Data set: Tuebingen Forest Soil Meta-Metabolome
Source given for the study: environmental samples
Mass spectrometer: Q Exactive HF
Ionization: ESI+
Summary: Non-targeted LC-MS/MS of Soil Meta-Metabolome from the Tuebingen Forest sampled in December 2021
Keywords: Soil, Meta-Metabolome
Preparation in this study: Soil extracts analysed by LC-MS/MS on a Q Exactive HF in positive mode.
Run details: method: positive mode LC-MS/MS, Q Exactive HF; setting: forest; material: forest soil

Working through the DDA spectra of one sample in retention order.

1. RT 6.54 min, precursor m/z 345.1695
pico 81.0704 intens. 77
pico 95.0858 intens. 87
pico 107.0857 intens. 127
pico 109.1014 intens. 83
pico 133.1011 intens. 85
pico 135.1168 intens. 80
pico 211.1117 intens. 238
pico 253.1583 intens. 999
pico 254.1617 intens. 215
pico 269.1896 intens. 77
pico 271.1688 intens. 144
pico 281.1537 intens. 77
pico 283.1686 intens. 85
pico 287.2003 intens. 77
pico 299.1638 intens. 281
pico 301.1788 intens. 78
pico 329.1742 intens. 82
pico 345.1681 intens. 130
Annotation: Ion formula C20H25O5+; adduct and structure open.
Annotated peaks: 345.1681 C20H25O5+ (precursor); 299.1638 C19H23O3+; 283.1686 C19H23O2+; 281.1537 C19H21O2+; 271.1688 C18H23O2+; 253.1583 C18H21O+; 211.1117 C15H15O+; 109.1014 C8H13+; 107.0857 C8H11+; 95.0858 C7H11+; 81.0704 C6H9+

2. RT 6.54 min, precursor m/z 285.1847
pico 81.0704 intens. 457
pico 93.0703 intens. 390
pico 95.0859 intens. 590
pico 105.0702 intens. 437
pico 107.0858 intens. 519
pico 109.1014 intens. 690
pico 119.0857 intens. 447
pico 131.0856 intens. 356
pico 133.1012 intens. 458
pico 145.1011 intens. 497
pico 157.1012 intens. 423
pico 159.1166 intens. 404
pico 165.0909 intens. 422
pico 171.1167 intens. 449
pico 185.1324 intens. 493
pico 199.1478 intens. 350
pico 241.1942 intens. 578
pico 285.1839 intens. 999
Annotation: Ion formula C19H25O2+; adduct and structure open.
Annotated peaks: 285.1839 C19H25O2+ (precursor); 199.1478 C15H19+; 185.1324 C14H17+; 165.0909 C10H13O2+; 119.0857 C9H11+; 109.1014 C8H13+; 107.0858 C8H11+; 105.0702 C8H9+; 95.0859 C7H11+; 93.0703 C7H9+; 81.0704 C6H9+

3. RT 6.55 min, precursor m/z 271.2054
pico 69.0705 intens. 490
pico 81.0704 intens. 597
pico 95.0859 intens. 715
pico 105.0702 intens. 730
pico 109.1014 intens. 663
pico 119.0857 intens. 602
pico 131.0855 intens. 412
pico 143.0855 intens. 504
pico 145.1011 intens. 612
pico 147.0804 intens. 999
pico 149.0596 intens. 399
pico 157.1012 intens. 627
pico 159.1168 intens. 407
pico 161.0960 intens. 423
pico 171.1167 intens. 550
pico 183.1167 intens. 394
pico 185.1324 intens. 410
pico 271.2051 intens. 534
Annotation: Ion formula C19H27O+; adduct and structure open.
Annotated peaks: 271.2051 C19H27O+ (precursor); 185.1324 C14H17+; 183.1167 C14H15+; 161.0960 C11H13O+; 143.0855 C11H11+; 119.0857 C9H11+; 109.1014 C8H13+; 105.0702 C8H9+; 95.0859 C7H11+; 81.0704 C6H9+; 69.0705 C5H9+

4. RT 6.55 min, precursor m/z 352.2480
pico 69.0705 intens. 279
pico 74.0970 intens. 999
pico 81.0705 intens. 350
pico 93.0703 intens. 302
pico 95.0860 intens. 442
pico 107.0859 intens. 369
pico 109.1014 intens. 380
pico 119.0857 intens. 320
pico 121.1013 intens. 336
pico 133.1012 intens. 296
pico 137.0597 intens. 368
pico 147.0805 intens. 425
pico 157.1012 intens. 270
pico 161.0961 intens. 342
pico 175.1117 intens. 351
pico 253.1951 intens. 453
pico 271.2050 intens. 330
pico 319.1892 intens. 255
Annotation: Ion formula C20H34NO4+; adduct and structure open.
Annotated peaks: 271.2050 C19H27O+; 253.1951 C19H25+; 175.1117 C12H15O+; 161.0961 C11H13O+; 137.0597 C8H9O2+; 119.0857 C9H11+; 109.1014 C8H13+; 107.0859 C8H11+; 95.0860 C7H11+; 93.0703 C7H9+; 81.0705 C6H9+; 69.0705 C5H9+

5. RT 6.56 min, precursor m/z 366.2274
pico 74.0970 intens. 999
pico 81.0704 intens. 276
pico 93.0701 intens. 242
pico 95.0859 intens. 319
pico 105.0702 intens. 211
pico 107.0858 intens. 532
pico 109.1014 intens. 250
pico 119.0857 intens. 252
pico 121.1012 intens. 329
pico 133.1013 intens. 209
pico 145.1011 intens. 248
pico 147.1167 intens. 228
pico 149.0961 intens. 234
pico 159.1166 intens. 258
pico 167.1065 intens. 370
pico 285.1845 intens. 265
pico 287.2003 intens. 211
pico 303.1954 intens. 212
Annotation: Ion formula C20H32NO5+; adduct and structure open.
Annotated peaks: 303.1954 C19H27O3+; 287.2003 C19H27O2+; 285.1845 C19H25O2+; 167.1065 C10H15O2+; 119.0857 C9H11+; 109.1014 C8H13+; 107.0858 C8H11+; 105.0702 C8H9+; 95.0859 C7H11+; 93.0701 C7H9+; 81.0704 C6H9+

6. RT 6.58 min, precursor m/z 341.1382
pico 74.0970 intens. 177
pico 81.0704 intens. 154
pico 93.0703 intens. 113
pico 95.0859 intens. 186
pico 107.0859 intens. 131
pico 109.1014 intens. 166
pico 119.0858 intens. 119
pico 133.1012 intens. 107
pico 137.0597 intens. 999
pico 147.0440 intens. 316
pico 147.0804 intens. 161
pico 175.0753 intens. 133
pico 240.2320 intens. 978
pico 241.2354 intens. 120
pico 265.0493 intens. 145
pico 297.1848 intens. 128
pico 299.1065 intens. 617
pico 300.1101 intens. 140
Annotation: Ion formula C20H21O5+; adduct and structure open.
Annotated peaks: 175.0753 C11H11O2+; 147.0440 C9H7O2+; 137.0597 C8H9O2+; 119.0858 C9H11+; 109.1014 C8H13+; 107.0859 C8H11+; 95.0859 C7H11+; 93.0703 C7H9+; 81.0704 C6H9+

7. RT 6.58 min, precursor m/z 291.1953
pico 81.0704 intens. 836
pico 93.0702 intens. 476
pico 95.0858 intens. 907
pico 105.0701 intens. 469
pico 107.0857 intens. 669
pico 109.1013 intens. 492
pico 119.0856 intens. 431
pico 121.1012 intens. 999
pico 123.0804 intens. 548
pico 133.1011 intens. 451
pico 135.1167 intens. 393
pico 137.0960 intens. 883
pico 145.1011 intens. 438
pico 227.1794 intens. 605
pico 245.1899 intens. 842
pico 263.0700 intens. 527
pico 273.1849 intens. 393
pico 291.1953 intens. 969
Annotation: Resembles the [M+H]+ spectrum of 7-ethenyl-1,4a,7-trimethyl-6-oxo-2,3,4,8,8a,9,10,10a-octahydrophenanthrene-1-carboxylic acid (C=CC1(C)CC2CCC3C(C)(C(=O)O)CCCC3(C)C2=CC1=O, m/z 317.2111); the precursor differs by -C2H2. Ion C18H27O3+, neutral C18H26O3. Suggests C2H2 fewer. The formula is firmer than the structure.
Annotated peaks: 291.1953 C18H27O3+ (precursor); 245.1899 C17H25O+; 227.1794 C17H23+; 137.0960 C9H13O+; 123.0804 C8H11O+; 119.0856 C9H11+; 109.1013 C8H13+; 107.0857 C8H11+; 105.0701 C8H9+; 95.0858 C7H11+; 93.0702 C7H9+; 81.0704 C6H9+

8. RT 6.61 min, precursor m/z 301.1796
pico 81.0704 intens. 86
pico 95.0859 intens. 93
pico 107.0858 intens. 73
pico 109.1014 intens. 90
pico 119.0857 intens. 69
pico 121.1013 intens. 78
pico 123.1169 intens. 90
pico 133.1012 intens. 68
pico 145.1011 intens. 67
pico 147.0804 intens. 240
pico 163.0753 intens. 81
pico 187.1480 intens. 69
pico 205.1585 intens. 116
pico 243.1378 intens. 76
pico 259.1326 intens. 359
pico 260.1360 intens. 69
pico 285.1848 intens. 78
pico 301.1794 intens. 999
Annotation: Ion formula C19H25O3+; adduct and structure open.
Annotated peaks: 301.1794 C19H25O3+ (precursor); 259.1326 C16H19O3+; 243.1378 C16H19O2+; 205.1585 C14H21O+; 187.1480 C14H19+; 163.0753 C10H11O2+; 123.1169 C9H15+; 119.0857 C9H11+; 109.1014 C8H13+; 107.0858 C8H11+; 95.0859 C7H11+; 81.0704 C6H9+

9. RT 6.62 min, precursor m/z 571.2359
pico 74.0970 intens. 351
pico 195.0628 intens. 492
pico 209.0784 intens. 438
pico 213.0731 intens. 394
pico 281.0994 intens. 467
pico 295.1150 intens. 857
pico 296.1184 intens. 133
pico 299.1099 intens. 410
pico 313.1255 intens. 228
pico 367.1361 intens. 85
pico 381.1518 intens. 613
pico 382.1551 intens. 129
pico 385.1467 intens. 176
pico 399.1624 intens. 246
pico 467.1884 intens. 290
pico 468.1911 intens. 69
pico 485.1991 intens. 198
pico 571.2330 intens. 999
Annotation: Not annotated.

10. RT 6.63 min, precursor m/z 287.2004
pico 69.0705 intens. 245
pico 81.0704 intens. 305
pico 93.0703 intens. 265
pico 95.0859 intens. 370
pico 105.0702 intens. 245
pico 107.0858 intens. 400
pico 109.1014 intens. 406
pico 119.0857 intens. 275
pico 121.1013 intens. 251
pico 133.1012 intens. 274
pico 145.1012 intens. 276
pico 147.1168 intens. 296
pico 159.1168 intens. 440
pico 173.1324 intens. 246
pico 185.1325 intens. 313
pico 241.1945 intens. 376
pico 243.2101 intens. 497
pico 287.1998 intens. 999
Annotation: Ion formula C19H27O2+; adduct and structure open.
Annotated peaks: 287.1998 C19H27O2+ (precursor); 243.2101 C18H27+; 241.1945 C18H25+; 185.1325 C14H17+; 119.0857 C9H11+; 109.1014 C8H13+; 107.0858 C8H11+; 105.0702 C8H9+; 95.0859 C7H11+; 93.0703 C7H9+; 81.0704 C6H9+; 69.0705 C5H9+

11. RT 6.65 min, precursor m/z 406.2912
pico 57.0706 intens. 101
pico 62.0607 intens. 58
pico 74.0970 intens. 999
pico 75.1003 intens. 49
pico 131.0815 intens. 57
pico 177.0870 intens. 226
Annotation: Unassigned.

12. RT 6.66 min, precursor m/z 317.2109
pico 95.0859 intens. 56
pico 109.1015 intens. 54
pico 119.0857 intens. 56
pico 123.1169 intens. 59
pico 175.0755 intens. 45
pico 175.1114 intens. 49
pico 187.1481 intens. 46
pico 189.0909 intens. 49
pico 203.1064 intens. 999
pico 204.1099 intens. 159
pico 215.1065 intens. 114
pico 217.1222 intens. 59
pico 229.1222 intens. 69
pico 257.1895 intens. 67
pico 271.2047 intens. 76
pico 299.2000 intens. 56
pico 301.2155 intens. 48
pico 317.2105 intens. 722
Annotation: Ion formula C20H29O3+; adduct and structure open.
Annotated peaks: 317.2105 C20H29O3+ (precursor); 299.2000 C20H27O2+; 257.1895 C18H25O+; 229.1222 C15H17O2+; 217.1222 C14H17O2+; 215.1065 C14H15O2+; 203.1064 C13H15O2+; 189.0909 C12H13O2+; 187.1481 C14H19+; 175.1114 C12H15O+; 175.0755 C11H11O2+; 123.1169 C9H15+; 119.0857 C9H11+; 109.1015 C8H13+; 95.0859 C7H11+

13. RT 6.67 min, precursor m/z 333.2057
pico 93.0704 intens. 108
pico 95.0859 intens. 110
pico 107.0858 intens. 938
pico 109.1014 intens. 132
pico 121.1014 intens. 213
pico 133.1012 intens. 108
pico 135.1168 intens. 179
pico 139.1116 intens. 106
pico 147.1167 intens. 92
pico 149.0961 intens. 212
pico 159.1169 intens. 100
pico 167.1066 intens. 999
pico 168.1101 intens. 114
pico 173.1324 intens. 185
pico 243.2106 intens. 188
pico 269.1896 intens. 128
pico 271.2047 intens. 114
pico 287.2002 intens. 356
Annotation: Ion formula C20H29O4+; adduct and structure open.
Annotated peaks: 287.2002 C19H27O2+; 269.1896 C19H25O+; 243.2106 C18H27+; 167.1066 C10H15O2+; 139.1116 C9H15O+; 109.1014 C8H13+; 107.0858 C8H11+; 95.0859 C7H11+; 93.0704 C7H9+

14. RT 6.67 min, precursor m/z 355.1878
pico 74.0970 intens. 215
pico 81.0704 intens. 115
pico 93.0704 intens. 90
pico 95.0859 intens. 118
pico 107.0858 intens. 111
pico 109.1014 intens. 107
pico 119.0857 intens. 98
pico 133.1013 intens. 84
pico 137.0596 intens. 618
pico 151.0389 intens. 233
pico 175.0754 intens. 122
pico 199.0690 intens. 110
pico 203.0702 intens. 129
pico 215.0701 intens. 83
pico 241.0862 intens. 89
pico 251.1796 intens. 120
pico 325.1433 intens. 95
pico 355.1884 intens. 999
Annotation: Ion C20H28NaO4+, likely [M+Na]+ of C20H28O4; structure open.
Annotated peaks: 355.1884 C20H28NaO4+ (precursor); 251.1796 C19H23+; 215.0701 C13H11O3+; 203.0702 C12H11O3+; 175.0754 C11H11O2+; 151.0389 C8H7O3+; 137.0596 C8H9O2+; 119.0857 C9H11+; 109.1014 C8H13+; 107.0858 C8H11+; 95.0859 C7H11+; 93.0704 C7H9+; 81.0704 C6H9+

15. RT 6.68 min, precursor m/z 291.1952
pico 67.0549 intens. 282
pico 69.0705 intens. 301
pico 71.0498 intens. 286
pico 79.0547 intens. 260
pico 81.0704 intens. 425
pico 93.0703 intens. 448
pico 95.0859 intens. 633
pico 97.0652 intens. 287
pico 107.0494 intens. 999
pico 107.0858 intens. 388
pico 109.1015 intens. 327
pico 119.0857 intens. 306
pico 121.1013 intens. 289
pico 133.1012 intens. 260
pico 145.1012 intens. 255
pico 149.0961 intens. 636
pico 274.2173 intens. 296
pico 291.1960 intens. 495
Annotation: Ion formula C18H27O3+; adduct and structure open.
Annotated peaks: 291.1960 C18H27O3+ (precursor); 119.0857 C9H11+; 109.1015 C8H13+; 107.0858 C8H11+; 107.0494 C7H7O+; 97.0652 C6H9O+; 95.0859 C7H11+; 93.0703 C7H9+; 81.0704 C6H9+; 79.0547 C6H7+; 71.0498 C4H7O+; 69.0705 C5H9+; 67.0549 C5H7+

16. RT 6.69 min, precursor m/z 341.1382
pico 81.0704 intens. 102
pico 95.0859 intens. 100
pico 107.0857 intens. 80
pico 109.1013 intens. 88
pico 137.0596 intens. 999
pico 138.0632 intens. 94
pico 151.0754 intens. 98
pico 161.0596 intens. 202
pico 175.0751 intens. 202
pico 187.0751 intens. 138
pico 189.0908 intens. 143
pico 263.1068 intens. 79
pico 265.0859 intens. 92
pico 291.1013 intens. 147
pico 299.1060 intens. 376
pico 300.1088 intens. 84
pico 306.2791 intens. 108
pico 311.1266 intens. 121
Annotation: Ion formula C20H21O5+; adduct and structure open.
Annotated peaks: 291.1013 C19H15O3+; 265.0859 C17H13O3+; 263.1068 C18H15O2+; 189.0908 C12H13O2+; 187.0751 C12H11O2+; 175.0751 C11H11O2+; 161.0596 C10H9O2+; 151.0754 C9H11O2+; 137.0596 C8H9O2+; 109.1013 C8H13+; 107.0857 C8H11+; 95.0859 C7H11+; 81.0704 C6H9+

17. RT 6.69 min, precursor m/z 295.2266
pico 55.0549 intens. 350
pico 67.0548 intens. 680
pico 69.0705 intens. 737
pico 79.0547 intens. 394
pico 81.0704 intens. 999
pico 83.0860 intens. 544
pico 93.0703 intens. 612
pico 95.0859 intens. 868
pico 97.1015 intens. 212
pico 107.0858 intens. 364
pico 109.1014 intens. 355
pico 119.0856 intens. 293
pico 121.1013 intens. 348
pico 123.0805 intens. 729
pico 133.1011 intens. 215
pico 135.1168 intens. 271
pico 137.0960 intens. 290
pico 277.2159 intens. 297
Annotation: Ion formula C18H31O3+; adduct and structure open.
Annotated peaks: 277.2159 C18H29O2+; 137.0960 C9H13O+; 123.0805 C8H11O+; 119.0856 C9H11+; 109.1014 C8H13+; 107.0858 C8H11+; 97.1015 C7H13+; 95.0859 C7H11+; 93.0703 C7H9+; 83.0860 C6H11+; 81.0704 C6H9+; 79.0547 C6H7+; 69.0705 C5H9+; 67.0548 C5H7+; 55.0549 C4H7+

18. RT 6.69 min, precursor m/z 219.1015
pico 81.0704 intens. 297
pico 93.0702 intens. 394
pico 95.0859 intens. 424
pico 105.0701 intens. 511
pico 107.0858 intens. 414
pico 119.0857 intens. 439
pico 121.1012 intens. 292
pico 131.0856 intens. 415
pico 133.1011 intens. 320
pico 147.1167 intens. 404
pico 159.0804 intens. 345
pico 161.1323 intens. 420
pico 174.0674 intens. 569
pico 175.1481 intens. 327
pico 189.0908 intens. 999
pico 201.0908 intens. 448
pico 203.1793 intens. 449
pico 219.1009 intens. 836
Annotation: Ion formula C13H15O3+; adduct and structure open.
Annotated peaks: 219.1009 C13H15O3+ (precursor); 201.0908 C13H13O2+; 189.0908 C12H13O2+; 174.0674 C11H10O2+•; 159.0804 C11H11O+; 119.0857 C9H11+; 107.0858 C8H11+; 105.0701 C8H9+; 95.0859 C7H11+; 93.0702 C7H9+; 81.0704 C6H9+

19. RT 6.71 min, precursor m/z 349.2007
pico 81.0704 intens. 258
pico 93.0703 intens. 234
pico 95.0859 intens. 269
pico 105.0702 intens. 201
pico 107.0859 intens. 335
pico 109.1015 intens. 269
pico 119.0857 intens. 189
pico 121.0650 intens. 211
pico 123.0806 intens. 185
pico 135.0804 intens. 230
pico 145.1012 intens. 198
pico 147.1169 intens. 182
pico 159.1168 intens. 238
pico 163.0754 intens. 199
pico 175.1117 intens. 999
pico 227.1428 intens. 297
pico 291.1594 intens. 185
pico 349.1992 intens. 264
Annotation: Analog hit: 5-[5-(acetyloxymethyl)-1,2,4a-trimethyl-7-oxo-3,4,8,8a-tetrahydro-2H-naphthalen-1-yl]-3-methylpentanoic acid | CC(=O)OCC1=CC(=O)CC2C1(C)CCC(C)C2(C)CCC(C)CC(=O)O | [M+H]+ | delta -30.0470 | -C2H6. So [M+H]+ of C20H28O5. The scaffold is a hypothesis.
Annotated peaks: 349.1992 C20H29O5+ (precursor); 227.1428 C16H19O+; 175.1117 C12H15O+; 135.0804 C9H11O+; 123.0806 C8H11O+; 121.0650 C8H9O+; 119.0857 C9H11+; 109.1015 C8H13+; 107.0859 C8H11+; 105.0702 C8H9+; 95.0859 C7H11+; 93.0703 C7H9+; 81.0704 C6H9+

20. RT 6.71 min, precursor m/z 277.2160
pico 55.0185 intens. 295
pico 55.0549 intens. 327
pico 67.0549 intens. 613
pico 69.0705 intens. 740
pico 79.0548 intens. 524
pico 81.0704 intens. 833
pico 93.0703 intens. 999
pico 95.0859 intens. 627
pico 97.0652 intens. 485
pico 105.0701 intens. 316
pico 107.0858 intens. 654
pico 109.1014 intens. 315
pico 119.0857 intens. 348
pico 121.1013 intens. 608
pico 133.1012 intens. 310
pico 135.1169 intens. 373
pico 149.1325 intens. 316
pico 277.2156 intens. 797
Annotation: Ion formula C18H29O2+; adduct and structure open.
Annotated peaks: 277.2156 C18H29O2+ (precursor); 149.1325 C11H17+; 119.0857 C9H11+; 109.1014 C8H13+; 107.0858 C8H11+; 105.0701 C8H9+; 97.0652 C6H9O+; 95.0859 C7H11+; 93.0703 C7H9+; 81.0704 C6H9+; 79.0548 C6H7+; 69.0705 C5H9+; 67.0549 C5H7+; 55.0549 C4H7+; 55.0185 C3H3O+

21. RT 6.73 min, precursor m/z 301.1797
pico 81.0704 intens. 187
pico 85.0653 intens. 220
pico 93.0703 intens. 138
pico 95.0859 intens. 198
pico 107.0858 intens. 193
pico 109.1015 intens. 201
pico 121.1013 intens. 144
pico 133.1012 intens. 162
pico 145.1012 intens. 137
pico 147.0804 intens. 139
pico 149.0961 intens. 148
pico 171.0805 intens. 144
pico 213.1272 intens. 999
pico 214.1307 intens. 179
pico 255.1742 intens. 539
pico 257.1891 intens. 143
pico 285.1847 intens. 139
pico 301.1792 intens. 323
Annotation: Ion formula C19H25O3+; adduct and structure open.
Annotated peaks: 301.1792 C19H25O3+ (precursor); 255.1742 C18H23O+; 213.1272 C15H17O+; 171.0805 C12H11O+; 109.1015 C8H13+; 107.0858 C8H11+; 95.0859 C7H11+; 93.0703 C7H9+; 85.0653 C5H9O+; 81.0704 C6H9+

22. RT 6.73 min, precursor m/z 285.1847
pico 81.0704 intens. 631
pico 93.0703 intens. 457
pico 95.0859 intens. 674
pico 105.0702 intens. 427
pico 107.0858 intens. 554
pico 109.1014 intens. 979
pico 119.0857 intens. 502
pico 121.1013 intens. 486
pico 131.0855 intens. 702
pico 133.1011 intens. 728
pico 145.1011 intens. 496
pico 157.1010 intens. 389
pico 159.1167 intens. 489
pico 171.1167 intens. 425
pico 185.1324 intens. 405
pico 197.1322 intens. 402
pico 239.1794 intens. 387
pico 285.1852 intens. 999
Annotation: Ion formula C19H25O2+; adduct and structure open.
Annotated peaks: 285.1852 C19H25O2+ (precursor); 239.1794 C18H23+; 197.1322 C15H17+; 185.1324 C14H17+; 119.0857 C9H11+; 109.1014 C8H13+; 107.0858 C8H11+; 105.0702 C8H9+; 95.0859 C7H11+; 93.0703 C7H9+; 81.0704 C6H9+

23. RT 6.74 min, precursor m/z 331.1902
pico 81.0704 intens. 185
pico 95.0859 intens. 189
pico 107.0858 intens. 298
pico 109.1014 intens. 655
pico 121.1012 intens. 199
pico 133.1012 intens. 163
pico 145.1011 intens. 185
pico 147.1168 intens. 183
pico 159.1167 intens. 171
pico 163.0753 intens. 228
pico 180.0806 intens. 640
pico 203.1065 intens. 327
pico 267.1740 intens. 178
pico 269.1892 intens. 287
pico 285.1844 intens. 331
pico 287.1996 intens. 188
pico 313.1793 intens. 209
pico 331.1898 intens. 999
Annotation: Ion formula C20H27O4+; adduct and structure open.
Annotated peaks: 331.1898 C20H27O4+ (precursor); 313.1793 C20H25O3+; 285.1844 C19H25O2+; 267.1740 C19H23O+; 203.1065 C13H15O2+; 163.0753 C10H11O2+; 109.1014 C8H13+; 107.0858 C8H11+; 95.0859 C7H11+; 81.0704 C6H9+

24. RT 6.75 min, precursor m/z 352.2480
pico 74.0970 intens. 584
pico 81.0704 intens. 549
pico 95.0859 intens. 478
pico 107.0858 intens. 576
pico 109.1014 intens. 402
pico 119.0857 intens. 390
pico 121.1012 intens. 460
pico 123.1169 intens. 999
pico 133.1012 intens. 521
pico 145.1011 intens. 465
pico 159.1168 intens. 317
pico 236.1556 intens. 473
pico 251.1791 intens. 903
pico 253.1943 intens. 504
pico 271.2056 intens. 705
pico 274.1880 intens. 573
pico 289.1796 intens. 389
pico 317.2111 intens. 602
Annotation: Ion formula C20H34NO4+; adduct and structure open.
Annotated peaks: 317.2111 C20H29O3+; 289.1796 C18H25O3+; 271.2056 C19H27O+; 251.1791 C19H23+; 236.1556 C18H20+•; 123.1169 C9H15+; 119.0857 C9H11+; 109.1014 C8H13+; 107.0858 C8H11+; 95.0859 C7H11+; 81.0704 C6H9+

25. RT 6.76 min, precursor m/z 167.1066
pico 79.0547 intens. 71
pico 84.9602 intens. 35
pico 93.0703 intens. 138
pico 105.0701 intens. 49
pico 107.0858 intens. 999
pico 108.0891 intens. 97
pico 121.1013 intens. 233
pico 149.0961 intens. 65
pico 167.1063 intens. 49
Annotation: Ion formula C10H15O2+; adduct and structure open.
Annotated peaks: 167.1063 C10H15O2+ (precursor); 107.0858 C8H11+; 105.0701 C8H9+; 93.0703 C7H9+; 79.0547 C6H7+

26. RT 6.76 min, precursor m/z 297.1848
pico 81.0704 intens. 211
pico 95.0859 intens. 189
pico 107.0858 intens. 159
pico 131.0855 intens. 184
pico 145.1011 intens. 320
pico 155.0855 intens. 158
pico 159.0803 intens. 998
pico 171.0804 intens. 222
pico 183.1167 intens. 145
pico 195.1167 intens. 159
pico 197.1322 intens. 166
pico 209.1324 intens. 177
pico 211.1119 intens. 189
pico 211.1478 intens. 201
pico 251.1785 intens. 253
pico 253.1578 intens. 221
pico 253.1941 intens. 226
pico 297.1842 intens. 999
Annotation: Ion formula C20H25O2+; adduct and structure open.
Annotated peaks: 297.1842 C20H25O2+ (precursor); 211.1478 C16H19+; 211.1119 C15H15O+; 209.1324 C16H17+; 197.1322 C15H17+; 195.1167 C15H15+; 183.1167 C14H15+; 171.0804 C12H11O+; 159.0803 C11H11O+; 155.0855 C12H11+; 107.0858 C8H11+; 95.0859 C7H11+; 81.0704 C6H9+

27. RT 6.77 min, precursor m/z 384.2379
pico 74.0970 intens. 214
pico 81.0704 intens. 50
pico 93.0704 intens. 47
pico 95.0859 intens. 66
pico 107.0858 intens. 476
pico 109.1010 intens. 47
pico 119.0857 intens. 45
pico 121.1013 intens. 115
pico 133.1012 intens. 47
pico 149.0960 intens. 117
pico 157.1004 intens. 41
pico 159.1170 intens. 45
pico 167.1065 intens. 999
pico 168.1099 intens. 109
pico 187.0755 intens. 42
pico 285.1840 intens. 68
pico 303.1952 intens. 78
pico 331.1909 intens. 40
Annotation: Ion formula C20H34NO6+; adduct and structure open.
Annotated peaks: 303.1952 C19H27O3+; 187.0755 C12H11O2+; 167.1065 C10H15O2+; 119.0857 C9H11+; 109.1010 C8H13+; 107.0858 C8H11+; 95.0859 C7H11+; 93.0704 C7H9+; 81.0704 C6H9+

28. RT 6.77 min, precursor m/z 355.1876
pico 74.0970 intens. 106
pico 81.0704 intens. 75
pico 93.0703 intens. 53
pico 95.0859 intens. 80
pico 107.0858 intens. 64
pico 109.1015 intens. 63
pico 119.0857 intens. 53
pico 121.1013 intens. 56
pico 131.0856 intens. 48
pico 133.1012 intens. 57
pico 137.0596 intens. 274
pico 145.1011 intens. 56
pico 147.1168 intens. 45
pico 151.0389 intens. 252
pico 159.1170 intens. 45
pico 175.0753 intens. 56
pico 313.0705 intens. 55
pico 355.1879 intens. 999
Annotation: Ion C20H28NaO4+, likely [M+Na]+ of C20H28O4; structure open.
Annotated peaks: 355.1879 C20H28NaO4+ (precursor); 175.0753 C11H11O2+; 151.0389 C8H7O3+; 137.0596 C8H9O2+; 119.0857 C9H11+; 109.1015 C8H13+; 107.0858 C8H11+; 95.0859 C7H11+; 93.0703 C7H9+; 81.0704 C6H9+

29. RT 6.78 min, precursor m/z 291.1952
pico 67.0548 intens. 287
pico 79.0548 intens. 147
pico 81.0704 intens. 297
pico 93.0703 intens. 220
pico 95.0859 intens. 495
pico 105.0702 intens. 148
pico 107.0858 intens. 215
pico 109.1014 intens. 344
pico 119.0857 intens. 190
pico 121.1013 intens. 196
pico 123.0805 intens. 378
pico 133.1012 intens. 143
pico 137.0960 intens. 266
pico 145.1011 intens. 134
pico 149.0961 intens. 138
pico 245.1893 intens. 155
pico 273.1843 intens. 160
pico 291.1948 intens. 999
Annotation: Ion formula C18H27O3+; adduct and structure open.
Annotated peaks: 291.1948 C18H27O3+ (precursor); 273.1843 C18H25O2+; 245.1893 C17H25O+; 137.0960 C9H13O+; 123.0805 C8H11O+; 119.0857 C9H11+; 109.1014 C8H13+; 107.0858 C8H11+; 105.0702 C8H9+; 95.0859 C7H11+; 93.0703 C7H9+; 81.0704 C6H9+; 79.0548 C6H7+; 67.0548 C5H7+
